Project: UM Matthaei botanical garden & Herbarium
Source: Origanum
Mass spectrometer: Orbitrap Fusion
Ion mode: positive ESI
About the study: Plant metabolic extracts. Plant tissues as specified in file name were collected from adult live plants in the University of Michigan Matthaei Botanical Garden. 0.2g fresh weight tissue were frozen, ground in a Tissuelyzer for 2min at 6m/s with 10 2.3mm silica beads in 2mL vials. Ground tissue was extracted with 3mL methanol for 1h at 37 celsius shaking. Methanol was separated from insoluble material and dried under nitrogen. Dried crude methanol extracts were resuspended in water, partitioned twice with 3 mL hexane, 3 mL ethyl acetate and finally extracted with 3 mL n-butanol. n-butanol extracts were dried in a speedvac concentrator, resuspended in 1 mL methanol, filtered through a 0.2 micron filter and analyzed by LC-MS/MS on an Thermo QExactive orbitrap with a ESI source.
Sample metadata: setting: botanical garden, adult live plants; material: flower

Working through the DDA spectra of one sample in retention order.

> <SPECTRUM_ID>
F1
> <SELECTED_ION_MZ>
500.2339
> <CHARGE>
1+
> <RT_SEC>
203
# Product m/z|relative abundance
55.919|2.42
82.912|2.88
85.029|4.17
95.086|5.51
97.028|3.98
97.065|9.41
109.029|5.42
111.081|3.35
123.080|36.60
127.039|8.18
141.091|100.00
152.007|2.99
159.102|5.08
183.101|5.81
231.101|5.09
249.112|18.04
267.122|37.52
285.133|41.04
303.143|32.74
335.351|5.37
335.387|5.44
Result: Ion C20H38NO13+, likely [M+NH4]+ of C20H34O13; structure open.
Peak formulas, by exact mass: 303.143 = C14H23O7+; 267.122 = C14H19O5+; 249.112 = C14H17O4+; 231.101 = C14H15O3+; 183.101 = C10H15O3+; 159.102 = C8H15O3+; 141.091 = C8H13O2+; 127.039 = C6H7O3+; 123.080 = C8H11O+; 109.029 = C6H5O2+; 97.065 = C6H9O+; 95.086 = C7H11+; 85.029 = C4H5O2+

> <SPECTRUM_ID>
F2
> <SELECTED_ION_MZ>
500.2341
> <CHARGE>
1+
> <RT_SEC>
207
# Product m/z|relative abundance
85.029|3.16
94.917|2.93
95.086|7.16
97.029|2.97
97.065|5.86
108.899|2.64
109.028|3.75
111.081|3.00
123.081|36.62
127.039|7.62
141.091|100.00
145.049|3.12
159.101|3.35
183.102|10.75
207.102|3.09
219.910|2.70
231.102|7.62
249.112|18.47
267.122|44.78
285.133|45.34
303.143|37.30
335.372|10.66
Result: Ion C20H38NO13+, likely [M+NH4]+ of C20H34O13; structure open.
Peak formulas, by exact mass: 303.143 = C14H23O7+; 267.122 = C14H19O5+; 249.112 = C14H17O4+; 231.102 = C14H15O3+; 183.102 = C10H15O3+; 141.091 = C8H13O2+; 127.039 = C6H7O3+; 123.081 = C8H11O+; 97.065 = C6H9O+; 95.086 = C7H11+

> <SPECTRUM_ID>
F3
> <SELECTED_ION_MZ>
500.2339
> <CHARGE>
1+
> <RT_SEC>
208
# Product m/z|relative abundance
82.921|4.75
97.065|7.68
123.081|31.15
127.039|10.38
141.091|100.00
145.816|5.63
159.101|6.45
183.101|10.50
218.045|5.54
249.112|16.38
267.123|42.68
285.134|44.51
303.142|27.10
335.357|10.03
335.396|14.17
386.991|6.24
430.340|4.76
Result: Ion C20H38NO13+, likely [M+NH4]+ of C20H34O13; structure open.
Peak formulas, by exact mass: 267.123 = C14H19O5+; 249.112 = C14H17O4+; 218.045 = C11H8NO4+; 183.101 = C10H15O3+; 159.101 = C8H15O3+; 141.091 = C8H13O2+; 127.039 = C6H7O3+; 123.081 = C8H11O+; 97.065 = C6H9O+

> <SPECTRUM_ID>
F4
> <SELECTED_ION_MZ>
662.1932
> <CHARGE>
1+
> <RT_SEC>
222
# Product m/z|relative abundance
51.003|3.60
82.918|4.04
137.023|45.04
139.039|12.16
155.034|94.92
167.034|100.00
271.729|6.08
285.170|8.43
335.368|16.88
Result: Ion C27H36NO18+, likely [M+NH4]+ of C27H32O18; structure open.
Peak formulas, by exact mass: 285.170 = C15H25O5+; 167.034 = C8H7O4+; 155.034 = C7H7O4+; 139.039 = C7H7O3+; 137.023 = C7H5O3+

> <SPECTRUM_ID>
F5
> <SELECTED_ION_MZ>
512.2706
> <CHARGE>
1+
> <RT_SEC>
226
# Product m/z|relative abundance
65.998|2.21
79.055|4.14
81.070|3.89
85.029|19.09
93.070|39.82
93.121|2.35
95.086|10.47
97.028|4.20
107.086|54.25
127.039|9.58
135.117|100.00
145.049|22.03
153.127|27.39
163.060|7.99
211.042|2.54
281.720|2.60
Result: Ion C22H42NO12+, likely [M+NH4]+ of C22H38O12; structure open. Class: Prenol lipids.
Peak formulas, by exact mass: 163.060 = C6H11O5+; 153.127 = C10H17O+; 145.049 = C6H9O4+; 135.117 = C10H15+; 127.039 = C6H7O3+; 107.086 = C8H11+; 97.028 = C5H5O2+; 95.086 = C7H11+; 93.070 = C7H9+; 85.029 = C4H5O2+; 79.055 = C6H7+

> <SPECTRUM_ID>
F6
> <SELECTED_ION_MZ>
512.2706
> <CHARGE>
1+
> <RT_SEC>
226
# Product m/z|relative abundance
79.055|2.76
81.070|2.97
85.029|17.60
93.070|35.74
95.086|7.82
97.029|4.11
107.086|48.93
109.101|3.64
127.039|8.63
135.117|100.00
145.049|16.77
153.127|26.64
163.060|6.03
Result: Ion C22H42NO12+, likely [M+NH4]+ of C22H38O12; structure open.
Peak formulas, by exact mass: 163.060 = C6H11O5+; 153.127 = C10H17O+; 145.049 = C6H9O4+; 135.117 = C10H15+; 127.039 = C6H7O3+; 107.086 = C8H11+; 97.029 = C5H5O2+; 95.086 = C7H11+; 93.070 = C7H9+; 85.029 = C4H5O2+

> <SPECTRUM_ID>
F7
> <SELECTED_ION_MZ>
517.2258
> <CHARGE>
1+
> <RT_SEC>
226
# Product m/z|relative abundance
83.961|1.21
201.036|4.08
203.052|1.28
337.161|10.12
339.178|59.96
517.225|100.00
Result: Ion C22H38NaO12+, likely [M+Na]+ of C22H38O12; structure open.
Possible structures for C22H38O12 [M+Na]+ (probability): C=CC(C)(CCC=C(C)COC1OC(CO)C(O)C(O)C1O)OC1OC(CO)C(O)C(O)C1O (in silico): 0.15; CC(=CCOC1OC(CO)C(O)C(O)C1O)CCC=C(C)COC1OC(CO)C(O)C(O)C1O: 0.13; other: 0.72
Peak formulas, by exact mass: 517.225 = C22H38NaO12+ (precursor); 339.178 = C16H28NaO6+; 337.161 = C16H26NaO6+; 201.036 = C6H10NaO6+

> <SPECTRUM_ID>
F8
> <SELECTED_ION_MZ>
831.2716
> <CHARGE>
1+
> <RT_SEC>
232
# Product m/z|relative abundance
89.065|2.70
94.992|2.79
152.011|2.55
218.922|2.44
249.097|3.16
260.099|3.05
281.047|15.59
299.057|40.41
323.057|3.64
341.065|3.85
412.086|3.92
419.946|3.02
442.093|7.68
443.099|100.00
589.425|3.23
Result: Unknown.

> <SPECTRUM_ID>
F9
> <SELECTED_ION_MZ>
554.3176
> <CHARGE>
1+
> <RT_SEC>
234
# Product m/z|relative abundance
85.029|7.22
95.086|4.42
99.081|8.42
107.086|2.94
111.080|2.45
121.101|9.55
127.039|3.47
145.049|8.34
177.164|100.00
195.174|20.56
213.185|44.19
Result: Ion C25H48NO12+, likely [M+NH4]+ of C25H44O12; structure open.
Peak formulas, by exact mass: 213.185 = C13H25O2+; 195.174 = C13H23O+; 177.164 = C13H21+; 145.049 = C6H9O4+; 121.101 = C9H13+; 99.081 = C6H11O+; 95.086 = C7H11+; 85.029 = C4H5O2+

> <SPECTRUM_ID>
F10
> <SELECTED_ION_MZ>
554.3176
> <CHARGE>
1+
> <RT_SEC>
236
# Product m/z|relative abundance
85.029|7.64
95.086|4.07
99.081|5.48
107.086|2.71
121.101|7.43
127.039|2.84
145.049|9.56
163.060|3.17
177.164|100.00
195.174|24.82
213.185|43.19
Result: Ion C25H48NO12+, likely [M+NH4]+ of C25H44O12; structure open.
Peak formulas, by exact mass: 213.185 = C13H25O2+; 195.174 = C13H23O+; 177.164 = C13H21+; 145.049 = C6H9O4+; 121.101 = C9H13+; 99.081 = C6H11O+; 95.086 = C7H11+; 85.029 = C4H5O2+

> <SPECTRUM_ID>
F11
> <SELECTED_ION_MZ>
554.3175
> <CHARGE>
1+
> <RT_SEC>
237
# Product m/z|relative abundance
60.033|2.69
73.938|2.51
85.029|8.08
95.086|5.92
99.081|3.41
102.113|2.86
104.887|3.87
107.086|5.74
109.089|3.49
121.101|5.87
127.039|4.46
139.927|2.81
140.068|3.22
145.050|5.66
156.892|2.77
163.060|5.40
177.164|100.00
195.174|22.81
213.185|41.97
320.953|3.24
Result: Ion C25H48NO12+, likely [M+NH4]+ of C25H44O12; structure open.
Peak formulas, by exact mass: 213.185 = C13H25O2+; 195.174 = C13H23O+; 177.164 = C13H21+; 163.060 = C6H11O5+; 145.050 = C6H9O4+; 127.039 = C6H7O3+; 121.101 = C9H13+; 107.086 = C8H11+; 95.086 = C7H11+; 85.029 = C4H5O2+

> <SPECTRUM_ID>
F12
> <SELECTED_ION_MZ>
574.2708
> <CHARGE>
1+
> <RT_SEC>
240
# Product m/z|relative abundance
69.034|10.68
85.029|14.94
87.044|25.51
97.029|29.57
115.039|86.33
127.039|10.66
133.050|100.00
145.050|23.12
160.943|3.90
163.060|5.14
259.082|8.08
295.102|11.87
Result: Ion C23H44NO15+, likely [M+NH4]+ of C23H40O15; structure open.
Peak formulas, by exact mass: 295.102 = C11H19O9+; 259.082 = C11H15O7+; 163.060 = C6H11O5+; 145.050 = C6H9O4+; 133.050 = C5H9O4+; 127.039 = C6H7O3+; 115.039 = C5H7O3+; 97.029 = C5H5O2+; 87.044 = C4H7O2+; 85.029 = C4H5O2+; 69.034 = C4H5O+

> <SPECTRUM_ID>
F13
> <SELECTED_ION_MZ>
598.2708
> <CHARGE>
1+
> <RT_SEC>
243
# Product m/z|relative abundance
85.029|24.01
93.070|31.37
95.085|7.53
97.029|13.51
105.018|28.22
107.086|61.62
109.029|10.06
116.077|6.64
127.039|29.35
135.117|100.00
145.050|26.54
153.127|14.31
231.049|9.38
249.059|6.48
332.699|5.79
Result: Ion C25H44NO15+, likely [M+NH4]+ of C25H40O15; structure open.
Peak formulas, by exact mass: 153.127 = C10H17O+; 145.050 = C6H9O4+; 135.117 = C10H15+; 127.039 = C6H7O3+; 109.029 = C6H5O2+; 107.086 = C8H11+; 105.018 = C3H5O4+; 97.029 = C5H5O2+; 95.085 = C7H11+; 93.070 = C7H9+; 85.029 = C4H5O2+

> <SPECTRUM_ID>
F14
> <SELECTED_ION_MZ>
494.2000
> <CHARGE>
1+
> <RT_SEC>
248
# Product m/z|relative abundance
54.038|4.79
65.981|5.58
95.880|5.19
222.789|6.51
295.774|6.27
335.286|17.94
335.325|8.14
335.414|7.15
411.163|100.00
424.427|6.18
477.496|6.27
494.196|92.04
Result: Unassigned.

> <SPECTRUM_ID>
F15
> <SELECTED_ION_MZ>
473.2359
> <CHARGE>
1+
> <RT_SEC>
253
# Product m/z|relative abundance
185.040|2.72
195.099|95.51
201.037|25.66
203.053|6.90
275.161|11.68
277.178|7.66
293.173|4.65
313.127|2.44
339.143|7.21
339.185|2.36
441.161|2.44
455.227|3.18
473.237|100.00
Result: Ion C21H38NaO10+, likely [M+Na]+ of C21H38O10; structure open.
Peak formulas, by exact mass: 473.237 = C21H38NaO10+ (precursor); 339.143 = C15H24NaO7+; 293.173 = C15H26NaO4+; 277.178 = C15H26NaO3+; 275.161 = C15H24NaO3+; 203.053 = C6H12NaO6+; 201.037 = C6H10NaO6+; 195.099 = C9H16NaO3+

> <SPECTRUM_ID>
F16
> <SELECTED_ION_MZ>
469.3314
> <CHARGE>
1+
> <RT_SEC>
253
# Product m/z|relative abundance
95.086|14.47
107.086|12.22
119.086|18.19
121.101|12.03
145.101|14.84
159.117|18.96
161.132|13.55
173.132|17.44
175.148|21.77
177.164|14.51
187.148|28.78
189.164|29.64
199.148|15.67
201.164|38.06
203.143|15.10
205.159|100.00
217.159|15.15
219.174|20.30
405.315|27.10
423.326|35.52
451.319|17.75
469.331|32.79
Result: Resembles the [M+H]+ spectrum of a known compound (C=C(C)C1CCC2(C(=O)O)CCC3(C)C(CCC4C5(C)CCC(=O)C(C)(C)C5C(O)CC43C)C12, m/z 471.3469); the precursor differs by -H2. 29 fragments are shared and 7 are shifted. Formula C30H44O4, [M+H]+. Most simply two fewer hydrogens (one more ring or double bond), position undetermined. Treat the relationship as a lead only.
Peak formulas, by exact mass: 469.331 = C30H45O4+ (precursor); 451.319 = C30H43O3+ (H2O lost); 405.315 = C29H41O+ (CH2O2 + H2O lost); 219.174 = C15H23O+; 217.159 = C15H21O+; 205.159 = C14H21O+; 203.143 = C14H19O+; 201.164 = C15H21+; 199.148 = C15H19+; 189.164 = C14H21+; 187.148 = C14H19+; 177.164 = C13H21+; 175.148 = C13H19+; 173.132 = C13H17+; 161.132 = C12H17+; 159.117 = C12H15+; 145.101 = C11H13+; 121.101 = C9H13+; 119.086 = C9H11+; 107.086 = C8H11+; 95.086 = C7H11+

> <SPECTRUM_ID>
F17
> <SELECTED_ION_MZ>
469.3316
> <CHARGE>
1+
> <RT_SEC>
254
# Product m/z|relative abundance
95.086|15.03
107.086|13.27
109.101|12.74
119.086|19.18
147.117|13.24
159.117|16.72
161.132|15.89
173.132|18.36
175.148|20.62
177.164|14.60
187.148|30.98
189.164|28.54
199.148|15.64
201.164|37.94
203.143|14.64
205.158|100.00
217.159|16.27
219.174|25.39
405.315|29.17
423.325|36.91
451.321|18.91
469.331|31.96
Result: Level 3: related to the [M+H]+ ion of a known compound, C=C(C)C1CCC2(C(=O)O)CCC3(C)C(CCC4C5(C)CCC(=O)C(C)(C)C5C(O)CC43C)C12, with -H2 (-2.0157 Da). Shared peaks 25, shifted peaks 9. Formula C30H44O4, [M+H]+. The scaffold is a hypothesis.
Peak formulas, by exact mass: 469.331 = C30H45O4+ (precursor); 451.321 = C30H43O3+ (H2O lost); 405.315 = C29H41O+ (CH2O2 + H2O lost); 219.174 = C15H23O+; 217.159 = C15H21O+; 205.158 = C14H21O+; 203.143 = C14H19O+; 201.164 = C15H21+; 199.148 = C15H19+; 189.164 = C14H21+; 187.148 = C14H19+; 177.164 = C13H21+; 175.148 = C13H19+; 173.132 = C13H17+; 161.132 = C12H17+; 159.117 = C12H15+; 147.117 = C11H15+; 119.086 = C9H11+; 109.101 = C8H13+; 107.086 = C8H11+; 95.086 = C7H11+

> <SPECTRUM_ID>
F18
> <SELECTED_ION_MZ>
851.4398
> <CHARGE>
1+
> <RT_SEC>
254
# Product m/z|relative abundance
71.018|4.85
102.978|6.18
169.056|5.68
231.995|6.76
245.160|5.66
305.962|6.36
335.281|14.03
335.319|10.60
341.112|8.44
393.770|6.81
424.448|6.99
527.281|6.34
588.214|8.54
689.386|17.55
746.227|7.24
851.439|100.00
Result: Unassigned.

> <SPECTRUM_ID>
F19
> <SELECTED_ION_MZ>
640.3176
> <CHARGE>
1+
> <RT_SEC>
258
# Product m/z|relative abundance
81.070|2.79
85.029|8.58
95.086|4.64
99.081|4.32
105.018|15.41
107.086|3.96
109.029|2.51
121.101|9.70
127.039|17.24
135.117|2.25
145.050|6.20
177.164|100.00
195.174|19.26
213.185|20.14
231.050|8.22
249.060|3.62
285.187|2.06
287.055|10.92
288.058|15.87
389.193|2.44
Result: Ion C28H50NO15+, likely [M+NH4]+ of C28H46O15; structure open. Class: Prenol lipids.
Peak formulas, by exact mass: 287.055 = C15H11O6+; 231.050 = C9H11O7+; 213.185 = C13H25O2+; 195.174 = C13H23O+; 177.164 = C13H21+; 145.050 = C6H9O4+; 127.039 = C6H7O3+; 121.101 = C9H13+; 105.018 = C3H5O4+; 99.081 = C6H11O+; 95.086 = C7H11+; 85.029 = C4H5O2+

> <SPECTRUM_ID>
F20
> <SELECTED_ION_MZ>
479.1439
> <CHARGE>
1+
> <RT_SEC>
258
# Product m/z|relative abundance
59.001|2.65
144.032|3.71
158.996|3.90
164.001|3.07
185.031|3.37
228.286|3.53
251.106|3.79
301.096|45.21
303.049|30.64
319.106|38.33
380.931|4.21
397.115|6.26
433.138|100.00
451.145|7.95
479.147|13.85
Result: Unknown.

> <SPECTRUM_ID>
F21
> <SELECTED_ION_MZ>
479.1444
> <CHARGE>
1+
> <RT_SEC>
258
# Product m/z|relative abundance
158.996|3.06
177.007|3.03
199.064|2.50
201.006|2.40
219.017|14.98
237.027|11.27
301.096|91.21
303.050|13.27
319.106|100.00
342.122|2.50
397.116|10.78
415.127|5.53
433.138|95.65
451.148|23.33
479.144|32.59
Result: No confident match or formula.

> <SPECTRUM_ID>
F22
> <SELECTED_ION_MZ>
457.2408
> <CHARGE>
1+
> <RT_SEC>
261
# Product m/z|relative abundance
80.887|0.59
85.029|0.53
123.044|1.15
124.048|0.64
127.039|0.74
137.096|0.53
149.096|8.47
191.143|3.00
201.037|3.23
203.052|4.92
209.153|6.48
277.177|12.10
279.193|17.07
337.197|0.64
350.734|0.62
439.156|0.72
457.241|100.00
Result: Ion C21H38NaO9+, likely [M+Na]+ of C21H38O9; structure open.
Peak formulas, by exact mass: 457.241 = C21H38NaO9+ (precursor); 279.193 = C15H28NaO3+; 277.177 = C15H26NaO3+; 209.153 = C13H21O2+; 203.052 = C6H12NaO6+; 201.037 = C6H10NaO6+; 191.143 = C13H19O+; 149.096 = C10H13O+; 127.039 = C6H7O3+; 123.044 = C7H7O2+

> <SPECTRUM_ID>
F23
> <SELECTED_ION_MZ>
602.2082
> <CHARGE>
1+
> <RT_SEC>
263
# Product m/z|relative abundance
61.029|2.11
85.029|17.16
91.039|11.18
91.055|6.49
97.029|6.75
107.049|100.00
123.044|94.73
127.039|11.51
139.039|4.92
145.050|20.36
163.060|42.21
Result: Ion C26H36NO15+, likely [M+NH4]+ of C26H32O15; structure open.
Peak formulas, by exact mass: 163.060 = C6H11O5+; 145.050 = C6H9O4+; 139.039 = C7H7O3+; 127.039 = C6H7O3+; 123.044 = C7H7O2+; 107.049 = C7H7O+; 97.029 = C5H5O2+; 91.055 = C7H7+; 91.039 = C3H7O3+; 85.029 = C4H5O2+

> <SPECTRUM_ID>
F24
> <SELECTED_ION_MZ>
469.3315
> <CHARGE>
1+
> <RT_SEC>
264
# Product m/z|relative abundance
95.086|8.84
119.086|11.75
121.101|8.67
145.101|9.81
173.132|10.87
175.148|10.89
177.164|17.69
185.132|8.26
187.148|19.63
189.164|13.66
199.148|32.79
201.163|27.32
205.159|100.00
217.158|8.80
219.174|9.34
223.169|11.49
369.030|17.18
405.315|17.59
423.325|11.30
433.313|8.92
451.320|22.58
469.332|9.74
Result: Level 3: related to the [M+H]+ ion of Maslinic acid, CC1(C)CCC2(C(=O)O)CCC3(C)C(=CCC4C5(C)CC(O)C(O)C(C)(C)C5CCC43C)C2C1, with -H4 (-4.0313 Da). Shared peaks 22, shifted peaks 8. That gives C30H44O4 ([M+H]+). The link is tentative.
Peak formulas, by exact mass: 469.332 = C30H45O4+ (precursor); 423.325 = C29H43O2+ (CH2O2 lost); 405.315 = C29H41O+ (CH2O2 + H2O lost); 219.174 = C15H23O+; 205.159 = C14H21O+; 201.163 = C15H21+; 199.148 = C15H19+; 189.164 = C14H21+; 187.148 = C14H19+; 185.132 = C14H17+; 177.164 = C13H21+; 175.148 = C13H19+; 173.132 = C13H17+; 145.101 = C11H13+; 121.101 = C9H13+; 119.086 = C9H11+; 95.086 = C7H11+

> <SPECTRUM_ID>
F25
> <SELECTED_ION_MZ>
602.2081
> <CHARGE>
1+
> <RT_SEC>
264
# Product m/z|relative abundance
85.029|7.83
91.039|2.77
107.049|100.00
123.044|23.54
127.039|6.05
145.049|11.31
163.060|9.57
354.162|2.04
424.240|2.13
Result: Ion C26H36NO15+, likely [M+NH4]+ of C26H32O15; structure open.
Peak formulas, by exact mass: 163.060 = C6H11O5+; 145.049 = C6H9O4+; 127.039 = C6H7O3+; 123.044 = C7H7O2+; 107.049 = C7H7O+; 85.029 = C4H5O2+
